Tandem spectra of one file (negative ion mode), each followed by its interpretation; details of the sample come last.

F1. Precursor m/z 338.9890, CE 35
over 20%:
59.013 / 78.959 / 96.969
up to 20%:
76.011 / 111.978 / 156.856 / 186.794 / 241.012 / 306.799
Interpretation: C6H13O12P2-; most likely C6H14O12P2 as [M-H]-. No structure assigned. Retention time: 8.4 min.
Possible structures for C6H14O12P2 [M-H]- (probability): 0.18 1,6-di-O-phosphono-fructose, O=C(COP(=O)(O)O)C(O)C(O)C(O)COP(=O)(O)O; 0.10 Fructose 2,6-bisphosphate, O=P(O)(O)OCC1OC(CO)(OP(=O)(O)O)C(O)C1O; 0.09 Fosfructose, O=P(O)(O)OCC1OC(O)(COP(=O)(O)O)C(O)C1O; 0.09 Glucose-1,6-diphosphate, O=P(O)(O)OCC1OC(OP(=O)(O)O)C(O)C(O)C1O; 0.06 O=C(C(CO)OP(=O)(O)O)C(O)C(O)COP(=O)(O)O; 0.48 not listed
Assigned peaks: m/z 59.013 C2H3O2-; m/z 78.959 O3P-; m/z 96.969 H2O4P-; m/z 241.012 C6H10O8P- loss of H3PO4

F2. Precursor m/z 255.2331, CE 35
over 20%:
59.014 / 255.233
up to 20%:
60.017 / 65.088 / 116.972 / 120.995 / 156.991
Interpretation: C16H31O2-; most likely C16H32O2 as [M-H]-. No structure assigned. Retention time: 8.5 min.
Possible structures for C16H32O2 [M-H]- (probability): 0.30 Palmitic acid, CCCCCCCCCCCCCCCC(=O)O; 0.07 Tetradecyl acetate, CCCCCCCCCCCCCCOC(C)=O; 0.63 not listed
Assigned peaks: m/z 59.014 C2H3O2-; m/z 255.233 precursor

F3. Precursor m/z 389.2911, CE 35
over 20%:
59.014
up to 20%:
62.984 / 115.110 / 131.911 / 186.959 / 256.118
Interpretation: Ion formula C21H41O6-; adduct and structure open. Retention time: 8.5 min.
Assigned peaks: m/z 59.014 C2H3O2-

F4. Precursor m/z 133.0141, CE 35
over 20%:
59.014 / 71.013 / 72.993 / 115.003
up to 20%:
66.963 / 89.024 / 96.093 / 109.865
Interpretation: Level 3: C4H6O5 | [M-H]- | Malic acid or isomer | O=C(O)CC(O)C(=O)O. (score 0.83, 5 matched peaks). Retention time: 8.4 min.
Assigned peaks: m/z 59.014 C2H3O2- loss of C2H2O3; m/z 71.013 C3H3O2- loss of CH2O3; m/z 72.993 C2HO3- loss of C2H4O2; m/z 89.024 C3H5O3- loss of CO2; m/z 115.003 C4H3O4- loss of H2O

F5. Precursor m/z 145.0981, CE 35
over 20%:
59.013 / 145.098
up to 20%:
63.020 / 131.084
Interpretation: C6H13N2O2-; most likely C6H14N2O2 as [M-H]-. No structure assigned. Retention time: 8.5 min.
Assigned peaks: m/z 59.013 C2H3O2- loss of C4H10N2; m/z 145.098 precursor

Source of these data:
Source: Vibrio cholerae
MS platform: Thermo Fusion Orbitrap
Study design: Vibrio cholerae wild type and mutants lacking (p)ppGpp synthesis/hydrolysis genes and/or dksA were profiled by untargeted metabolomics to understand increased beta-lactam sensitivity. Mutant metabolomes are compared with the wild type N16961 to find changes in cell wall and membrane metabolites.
Run details: method: hilic neg; material: bacterial cells; strain: N16961 background; factor: mutanat; sample source: Bacterial origin
Dataset: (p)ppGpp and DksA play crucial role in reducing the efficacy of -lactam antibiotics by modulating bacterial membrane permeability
